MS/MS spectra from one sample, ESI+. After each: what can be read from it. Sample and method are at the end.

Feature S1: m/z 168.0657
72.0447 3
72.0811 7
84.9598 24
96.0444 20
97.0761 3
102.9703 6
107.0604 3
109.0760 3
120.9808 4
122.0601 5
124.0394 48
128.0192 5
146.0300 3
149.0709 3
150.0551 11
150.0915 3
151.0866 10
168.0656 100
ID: The ion is C8H10NO3+. (p = 0.90). Retention time: 17 s.
Peak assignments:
- m/z 168.0656 C8H10NO3+ precursor
- m/z 150.0551 C8H8NO2+ (loss of H2O)
- m/z 124.0394 C6H6NO2+ (loss of C2H4O)
- m/z 122.0601 C7H8NO+ (loss of CH2O2)
- m/z 96.0444 C5H6NO+ (loss of C3H4O2)
- m/z 72.0447 C3H6NO+ (loss of C5H4O2)

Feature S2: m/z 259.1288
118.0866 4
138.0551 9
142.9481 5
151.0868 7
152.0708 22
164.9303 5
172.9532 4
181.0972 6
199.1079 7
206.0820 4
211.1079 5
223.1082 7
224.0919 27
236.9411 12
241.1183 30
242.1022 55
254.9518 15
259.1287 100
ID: The ion is C11H19N2O5+. (p = 0.99). Retention time: 17 s.
Peak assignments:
- m/z 259.1287 C11H19N2O5+ precursor
- m/z 242.1022 C11H16NO5+ (loss of NH3)
- m/z 241.1183 C11H17N2O4+ (loss of H2O)
- m/z 224.0919 C11H14NO4+ (loss of H2O + NH3)
- m/z 223.1082 C11H15N2O3+ (loss of 2 H2O)
- m/z 211.1079 C10H15N2O3+ (loss of CH4O2)
- m/z 206.0820 C11H12NO3+ (loss of 2 H2O + NH3)
- m/z 199.1079 C9H15N2O3+ (loss of C2H4O2)
- m/z 181.0972 C9H13N2O2+ (loss of C2H6O3)
- m/z 152.0708 C8H10NO2+
- m/z 151.0868 C8H11N2O+
- m/z 138.0551 C7H8NO2+
- m/z 118.0866 C5H12NO2+

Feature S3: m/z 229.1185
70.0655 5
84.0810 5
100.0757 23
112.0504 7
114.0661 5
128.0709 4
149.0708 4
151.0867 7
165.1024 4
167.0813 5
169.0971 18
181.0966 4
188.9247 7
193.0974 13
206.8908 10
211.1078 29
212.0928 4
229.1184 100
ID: The ion is C10H17N2O4+. (p = 0.99). Retention time: 18 s.
Peak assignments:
- m/z 229.1184 C10H17N2O4+ precursor
- m/z 212.0928 C10H14NO4+ (loss of NH3)
- m/z 211.1078 C10H15N2O3+ (loss of H2O)
- m/z 193.0974 C10H13N2O2+ (loss of 2 H2O)
- m/z 181.0966 C9H13N2O2+ (loss of CH4O2)
- m/z 169.0971 C8H13N2O2+ (loss of C2H4O2)
- m/z 167.0813 C8H11N2O2+ (loss of C2H6O2)
- m/z 165.1024 C9H13N2O+ (loss of CH2O2 + H2O)
- m/z 151.0867 C8H11N2O+ (loss of C2H6O3)
- m/z 149.0708 C8H9N2O+ (loss of C2H8O3)
- m/z 128.0709 C6H10NO2+
- m/z 100.0757 C5H10NO+
- m/z 84.0810 C5H10N+
- m/z 70.0655 C4H8N+

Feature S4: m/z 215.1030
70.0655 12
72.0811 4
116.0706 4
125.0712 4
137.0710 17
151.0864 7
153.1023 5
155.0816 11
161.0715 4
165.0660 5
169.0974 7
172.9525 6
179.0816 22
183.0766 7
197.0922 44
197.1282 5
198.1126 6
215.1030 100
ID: C9H15N2O4+; most likely C9H14N2O4 as [M+H]+. No structure assigned. (p = 0.95). Retention time: 18 s.
Peak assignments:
- m/z 215.1030 C9H15N2O4+ precursor
- m/z 197.0922 C9H13N2O3+ (loss of H2O)
- m/z 183.0766 C8H11N2O3+ (loss of CH4O)
- m/z 179.0816 C9H11N2O2+ (loss of 2 H2O)
- m/z 169.0974 C8H13N2O2+ (loss of CH2O2)
- m/z 165.0660 C8H9N2O2+ (loss of CH6O2)
- m/z 161.0715 C9H9N2O+ (loss of 3 H2O)
- m/z 155.0816 C7H11N2O2+ (loss of C2H4O2)
- m/z 153.1023 C8H13N2O+ (loss of CH2O3)
- m/z 151.0864 C8H11N2O+ (loss of CH2O2 + H2O)
- m/z 137.0710 C7H9N2O+ (loss of C2H6O3)
- m/z 125.0712 C6H9N2O+ (loss of C3H6O3)
- m/z 116.0706 C5H10NO2+ (loss of C4H5NO2)
- m/z 72.0811 C4H10N+
- m/z 70.0655 C4H8N+

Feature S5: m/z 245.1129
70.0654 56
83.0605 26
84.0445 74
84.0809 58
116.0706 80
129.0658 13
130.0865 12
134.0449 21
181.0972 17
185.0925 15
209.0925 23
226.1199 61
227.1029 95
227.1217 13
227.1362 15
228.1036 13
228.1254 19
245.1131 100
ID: C10H17N2O5+; most likely C10H16N2O5 as [M+H]+. No structure assigned. Likely class: Carboxylic acids and derivatives. (p = 0.95). Retention time: 19 s.
Structure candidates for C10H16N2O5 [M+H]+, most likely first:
- gamma-Glutamylproline, NC(CCC(=O)N1CCCC1C(=O)O)C(=O)O 0.09
- Glu-Pro, NC(CCC(=O)O)C(=O)N1CCCC1C(=O)O 0.05
- Prolylglutamic acid, O=C(O)CCC(NC(=O)C1CCCN1)C(=O)O 0.04
- not listed 0.82
Peak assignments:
- m/z 245.1131 C10H17N2O5+ precursor
- m/z 227.1029 C10H15N2O4+ (loss of H2O)
- m/z 209.0925 C10H13N2O3+ (loss of 2 H2O)
- m/z 185.0925 C8H13N2O3+ (loss of C2H4O2)
- m/z 181.0972 C9H13N2O2+ (loss of CH2O2 + H2O)
- m/z 134.0449 C4H8NO4+
- m/z 130.0865 C6H12NO2+
- m/z 129.0658 C5H9N2O2+
- m/z 116.0706 C5H10NO2+
- m/z 84.0809 C5H10N+
- m/z 84.0445 C4H6NO+
- m/z 83.0605 C4H7N2+
- m/z 70.0654 C4H8N+

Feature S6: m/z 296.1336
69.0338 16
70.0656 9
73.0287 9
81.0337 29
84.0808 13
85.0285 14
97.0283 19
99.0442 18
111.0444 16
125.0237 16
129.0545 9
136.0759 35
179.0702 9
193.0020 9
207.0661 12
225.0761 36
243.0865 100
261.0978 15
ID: The ion is C11H22NO8+. (p = 0.99). Retention time: 21 s.
Peak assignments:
- m/z 261.0978 C11H17O7+ (loss of H2O + NH3)
- m/z 243.0865 C11H15O6+ (loss of 2 H2O + NH3)
- m/z 225.0761 C11H13O5+ (loss of H9NO3)
- m/z 207.0661 C11H11O4+ (loss of H11NO4)
- m/z 179.0702 C10H11O3+
- m/z 129.0545 C6H9O3+
- m/z 125.0237 C6H5O3+
- m/z 111.0444 C6H7O2+
- m/z 99.0442 C5H7O2+
- m/z 97.0283 C5H5O2+
- m/z 85.0285 C4H5O2+
- m/z 81.0337 C5H5O+
- m/z 73.0287 C3H5O2+
- m/z 69.0338 C4H5O+

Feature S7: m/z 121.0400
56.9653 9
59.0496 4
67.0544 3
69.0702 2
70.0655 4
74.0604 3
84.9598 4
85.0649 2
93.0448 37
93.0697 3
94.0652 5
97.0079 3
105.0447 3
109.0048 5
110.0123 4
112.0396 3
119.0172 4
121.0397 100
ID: The ion is C6H5N2O+. (p = 0.99). Retention time: 22 s.
Structure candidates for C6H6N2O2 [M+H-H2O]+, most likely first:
- Urocanic acid, O=C(O)C=Cc1cnc[nH]1 0.30
- not listed 0.70
Peak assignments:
- m/z 121.0397 C6H5N2O+ precursor
- m/z 93.0448 C5H5N2+ (loss of CO)

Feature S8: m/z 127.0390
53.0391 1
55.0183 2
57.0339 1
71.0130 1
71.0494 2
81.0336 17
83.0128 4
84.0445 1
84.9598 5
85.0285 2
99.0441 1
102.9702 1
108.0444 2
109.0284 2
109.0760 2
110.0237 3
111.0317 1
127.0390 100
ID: The ion is C6H7O3+. Likely class: Pyrans. (p = 1.00). Retention time: 22 s.
Peak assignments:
- m/z 127.0390 C6H7O3+ precursor
- m/z 109.0284 C6H5O2+ (loss of H2O)
- m/z 99.0441 C5H7O2+ (loss of CO)
- m/z 85.0285 C4H5O2+ (loss of C2H2O)
- m/z 83.0128 C4H3O2+ (loss of C2H4O)
- m/z 81.0336 C5H5O+ (loss of CH2O2)
- m/z 71.0494 C4H7O+ (loss of C2O2)
- m/z 71.0130 C3H3O2+ (loss of C3H4O)
- m/z 57.0339 C3H5O+ (loss of C3H2O2)
- m/z 55.0183 C3H3O+ (loss of C3H4O2)
- m/z 53.0391 C4H5+ (loss of C2H2O3)

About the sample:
Organism: Homo sapiens
Mass spectrometer: Q Exactive
Preparation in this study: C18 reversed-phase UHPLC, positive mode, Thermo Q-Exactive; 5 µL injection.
Time: 10:00
Method: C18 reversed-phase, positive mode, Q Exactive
Project: SEED - - part 1 Jan 2018
